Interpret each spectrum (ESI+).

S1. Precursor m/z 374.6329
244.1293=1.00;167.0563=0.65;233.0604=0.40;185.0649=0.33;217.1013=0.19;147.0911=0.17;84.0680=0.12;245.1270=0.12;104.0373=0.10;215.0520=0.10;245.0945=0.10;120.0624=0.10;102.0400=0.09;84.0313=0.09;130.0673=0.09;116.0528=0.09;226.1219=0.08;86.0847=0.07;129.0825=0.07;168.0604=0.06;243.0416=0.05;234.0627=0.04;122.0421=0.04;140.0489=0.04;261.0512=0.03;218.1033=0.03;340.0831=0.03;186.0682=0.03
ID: No confident match or formula. Retention time: 146 s.

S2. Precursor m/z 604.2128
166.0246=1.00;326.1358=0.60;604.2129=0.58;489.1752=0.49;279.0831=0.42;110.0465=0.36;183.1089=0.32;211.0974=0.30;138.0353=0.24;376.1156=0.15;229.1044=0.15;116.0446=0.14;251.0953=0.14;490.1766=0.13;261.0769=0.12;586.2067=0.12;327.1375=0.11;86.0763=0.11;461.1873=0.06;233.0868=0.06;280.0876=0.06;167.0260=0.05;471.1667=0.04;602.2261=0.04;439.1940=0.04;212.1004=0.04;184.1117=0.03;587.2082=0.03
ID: No annotation. Retention time: 161 s.

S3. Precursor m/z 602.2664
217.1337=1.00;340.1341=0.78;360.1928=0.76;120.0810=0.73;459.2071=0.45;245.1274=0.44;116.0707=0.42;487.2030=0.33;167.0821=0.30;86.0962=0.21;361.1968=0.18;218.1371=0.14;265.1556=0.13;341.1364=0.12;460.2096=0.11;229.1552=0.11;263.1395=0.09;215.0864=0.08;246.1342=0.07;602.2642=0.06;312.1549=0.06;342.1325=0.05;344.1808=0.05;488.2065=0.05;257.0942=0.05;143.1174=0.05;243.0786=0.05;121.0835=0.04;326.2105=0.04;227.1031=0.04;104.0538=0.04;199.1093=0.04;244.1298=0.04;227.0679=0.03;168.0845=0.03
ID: Ion C29H40N5O7S+, likely [M+H]+ of C29H39N5O7S; structure open. (p = 0.98). Retention time: 169 s.
Ranked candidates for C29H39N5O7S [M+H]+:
CSCCC(NC(=O)C1CCC(=O)N1)C(=O)N1CCCC1C(=O)NC(Cc1ccccc1)C(=O)N1CCCC1C(=O)O (in silico) 0.21
other 0.79
Assigned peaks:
86.0962 C5H12N+
116.0707 C5H10NO2+
120.0810 C8H10N+
143.1174 C7H15N2O+
167.0821 C8H11N2O2+
217.1337 C13H17N2O+
229.1552 C11H21N2O3+
245.1274 C14H17N2O2+
263.1395 C14H19N2O3+
312.1549 C14H22N3O5+
602.2642 precursor

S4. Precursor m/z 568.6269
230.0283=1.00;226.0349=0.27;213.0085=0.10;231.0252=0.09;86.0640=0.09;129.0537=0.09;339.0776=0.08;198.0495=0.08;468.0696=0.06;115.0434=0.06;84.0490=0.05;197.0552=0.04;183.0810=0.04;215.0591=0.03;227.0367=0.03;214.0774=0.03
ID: No confident match or formula. Retention time: 153 s.

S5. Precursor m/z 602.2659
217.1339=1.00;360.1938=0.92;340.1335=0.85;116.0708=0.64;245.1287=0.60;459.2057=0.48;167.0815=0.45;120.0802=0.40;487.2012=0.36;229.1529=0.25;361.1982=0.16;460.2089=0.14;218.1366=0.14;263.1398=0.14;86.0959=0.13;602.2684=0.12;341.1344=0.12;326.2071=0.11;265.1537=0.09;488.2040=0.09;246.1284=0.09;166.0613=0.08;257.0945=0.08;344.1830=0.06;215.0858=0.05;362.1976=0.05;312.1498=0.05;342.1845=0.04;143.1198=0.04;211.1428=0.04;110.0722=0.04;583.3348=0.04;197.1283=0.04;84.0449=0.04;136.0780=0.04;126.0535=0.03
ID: Ion C29H40N5O7S+, likely [M+H]+ of C29H39N5O7S; structure open. (p = 0.95). Retention time: 170 s.
Ranked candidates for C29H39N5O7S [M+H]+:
CSCCC(NC(=O)C1CCC(=O)N1)C(=O)N1CCCC1C(=O)NC(Cc1ccccc1)C(=O)N1CCCC1C(=O)O (in silico) 0.22
other 0.78
Assigned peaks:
86.0959 C5H12N+
116.0708 C5H10NO2+
120.0802 C8H10N+
166.0613 C7H8N3O2+
167.0815 C8H11N2O2+
217.1339 C13H17N2O+
229.1529 C11H21N2O3+
245.1287 C14H17N2O2+
246.1284 C18H16N+
265.1537 C14H21N2O3+
326.2071 C16H28N3O4+
487.2012 C24H31N4O5S+ loss of C5H9NO2
602.2684 precursor

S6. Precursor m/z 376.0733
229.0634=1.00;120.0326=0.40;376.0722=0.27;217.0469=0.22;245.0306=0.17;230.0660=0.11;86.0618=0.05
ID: No annotation. Retention time: 154 s.

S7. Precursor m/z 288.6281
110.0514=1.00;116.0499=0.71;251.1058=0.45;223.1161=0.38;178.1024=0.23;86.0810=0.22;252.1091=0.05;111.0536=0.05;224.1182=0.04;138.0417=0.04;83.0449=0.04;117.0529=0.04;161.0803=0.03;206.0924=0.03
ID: Unassigned. Retention time: 147 s.

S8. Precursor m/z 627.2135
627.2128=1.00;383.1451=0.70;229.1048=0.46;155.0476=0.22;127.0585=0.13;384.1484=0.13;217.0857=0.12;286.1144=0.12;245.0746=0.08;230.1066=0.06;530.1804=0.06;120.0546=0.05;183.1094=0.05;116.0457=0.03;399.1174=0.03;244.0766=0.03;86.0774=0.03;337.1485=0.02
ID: Not annotated. Retention time: 161 s.

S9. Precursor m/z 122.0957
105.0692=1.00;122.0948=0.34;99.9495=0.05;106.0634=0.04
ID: The ion is C8H12N+. (p = 0.97). Retention time: 253 s.
Assigned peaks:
105.0692 C8H9+ loss of NH3
122.0948 precursor

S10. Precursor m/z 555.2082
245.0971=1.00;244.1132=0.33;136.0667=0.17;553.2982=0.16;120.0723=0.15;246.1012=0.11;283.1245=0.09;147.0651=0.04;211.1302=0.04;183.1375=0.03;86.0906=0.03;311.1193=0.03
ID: Not annotated. Retention time: 144 s.

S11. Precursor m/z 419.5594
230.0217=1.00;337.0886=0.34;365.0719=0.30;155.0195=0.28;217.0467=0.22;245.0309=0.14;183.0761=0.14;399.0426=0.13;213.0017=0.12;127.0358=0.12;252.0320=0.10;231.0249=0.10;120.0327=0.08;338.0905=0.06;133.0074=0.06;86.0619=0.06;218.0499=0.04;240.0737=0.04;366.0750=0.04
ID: No confident match or formula. Retention time: 154 s.

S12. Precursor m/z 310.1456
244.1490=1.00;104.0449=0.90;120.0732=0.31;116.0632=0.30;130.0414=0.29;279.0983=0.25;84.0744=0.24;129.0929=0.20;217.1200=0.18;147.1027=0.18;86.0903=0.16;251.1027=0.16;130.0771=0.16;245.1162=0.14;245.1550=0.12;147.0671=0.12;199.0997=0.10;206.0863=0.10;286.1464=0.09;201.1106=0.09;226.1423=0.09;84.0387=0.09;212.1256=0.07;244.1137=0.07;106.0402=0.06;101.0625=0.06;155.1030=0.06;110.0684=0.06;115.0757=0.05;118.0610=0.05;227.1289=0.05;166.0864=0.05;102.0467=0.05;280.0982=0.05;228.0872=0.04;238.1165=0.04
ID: Unknown. Retention time: 144 s.

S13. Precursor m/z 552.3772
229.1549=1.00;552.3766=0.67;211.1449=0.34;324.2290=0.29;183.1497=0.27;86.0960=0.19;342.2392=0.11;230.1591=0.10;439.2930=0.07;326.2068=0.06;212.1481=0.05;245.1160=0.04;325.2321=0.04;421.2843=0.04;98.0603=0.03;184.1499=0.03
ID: Ion C28H50N5O6+, likely [M+H]+ of C28H49N5O6; structure open. (p = 0.98). Retention time: 167 s.
Ranked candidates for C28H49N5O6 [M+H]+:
CC(C)CC(N)C(=O)N1CCCC1C(=O)NC(CC(C)C)C(=O)N1CCCC1C(=O)NC(CC(C)C)C(=O)O 0.33
CCC(C)C(N)C(=O)N1CCCC1C(=O)NC(C(=O)N1CCCC1C(=O)NC(C(=O)O)C(C)CC)C(C)CC (in silico) 0.10
other 0.57
Assigned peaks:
86.0960 C5H12N+
183.1497 C10H19N2O+
211.1449 C11H19N2O2+
229.1549 C11H21N2O3+
245.1160 C15H17O3+
326.2068 C16H28N3O4+
421.2843 C27H37N2O2+ loss of CH13N3O4
552.3766 precursor

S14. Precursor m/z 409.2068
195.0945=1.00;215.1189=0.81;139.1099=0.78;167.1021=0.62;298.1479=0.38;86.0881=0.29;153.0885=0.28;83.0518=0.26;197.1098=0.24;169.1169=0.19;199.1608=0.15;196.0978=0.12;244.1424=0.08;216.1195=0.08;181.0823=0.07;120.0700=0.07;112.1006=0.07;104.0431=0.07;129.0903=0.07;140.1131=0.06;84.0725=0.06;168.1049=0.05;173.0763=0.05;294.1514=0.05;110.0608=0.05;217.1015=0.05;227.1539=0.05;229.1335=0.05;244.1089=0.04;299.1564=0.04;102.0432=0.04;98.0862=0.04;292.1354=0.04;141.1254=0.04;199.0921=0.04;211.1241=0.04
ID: No annotation. Retention time: 145 s.

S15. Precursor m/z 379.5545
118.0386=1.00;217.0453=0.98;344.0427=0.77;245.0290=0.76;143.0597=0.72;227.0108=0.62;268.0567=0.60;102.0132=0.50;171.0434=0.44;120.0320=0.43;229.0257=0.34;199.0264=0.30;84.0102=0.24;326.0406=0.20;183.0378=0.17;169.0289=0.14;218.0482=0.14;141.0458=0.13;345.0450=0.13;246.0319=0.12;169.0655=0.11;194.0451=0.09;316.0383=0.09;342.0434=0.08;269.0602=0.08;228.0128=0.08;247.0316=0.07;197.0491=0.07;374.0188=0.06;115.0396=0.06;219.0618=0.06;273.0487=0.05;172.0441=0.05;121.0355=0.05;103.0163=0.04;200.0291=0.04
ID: Unassigned. Retention time: 158 s.

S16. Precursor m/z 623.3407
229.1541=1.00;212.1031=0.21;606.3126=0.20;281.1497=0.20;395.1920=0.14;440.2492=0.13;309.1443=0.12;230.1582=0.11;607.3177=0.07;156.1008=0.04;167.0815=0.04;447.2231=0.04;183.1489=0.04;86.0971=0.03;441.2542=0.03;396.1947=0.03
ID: Ion C29H47N6O9+, likely [M+H]+ of C29H46N6O9; structure open. (p = 0.96). Retention time: 172 s.
Assigned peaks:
156.1008 C8H14NO2+
167.0815 C8H11N2O2+
212.1031 C9H14N3O3+
229.1541 C11H21N2O3+
395.1920 C18H27N4O6+
440.2492 C20H34N5O6+ loss of C9H13NO3
606.3126 C29H44N5O9+ loss of NH3

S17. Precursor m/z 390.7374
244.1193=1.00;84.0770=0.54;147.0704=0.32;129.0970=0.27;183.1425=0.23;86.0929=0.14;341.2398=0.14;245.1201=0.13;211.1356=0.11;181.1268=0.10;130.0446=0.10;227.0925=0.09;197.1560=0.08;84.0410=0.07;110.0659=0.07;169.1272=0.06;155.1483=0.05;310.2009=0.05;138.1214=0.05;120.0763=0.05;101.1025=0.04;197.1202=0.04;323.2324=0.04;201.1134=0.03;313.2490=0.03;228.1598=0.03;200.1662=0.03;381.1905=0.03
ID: Unassigned. Retention time: 143 s.

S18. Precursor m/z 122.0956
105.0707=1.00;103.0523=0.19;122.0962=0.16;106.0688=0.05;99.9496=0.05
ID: The ion is C8H12N+. (p = 1.00). Retention time: 247 s.
Assigned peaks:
105.0707 C8H9+ loss of NH3
122.0962 precursor

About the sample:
Organism listed for the study: Homo sapiens
Acquired on: maXis
Run details: method: C18 reverse phase, positive ESI, maXis Impact HD; setting: aerobic; strain: Streptococcus sobrinus W1703; medium: tryptic soy broth; extract: SPE, 100% methanol elution; material: culture supernatant
Data set: HMP cultures full set
Tags: bacteria, cultures, gut
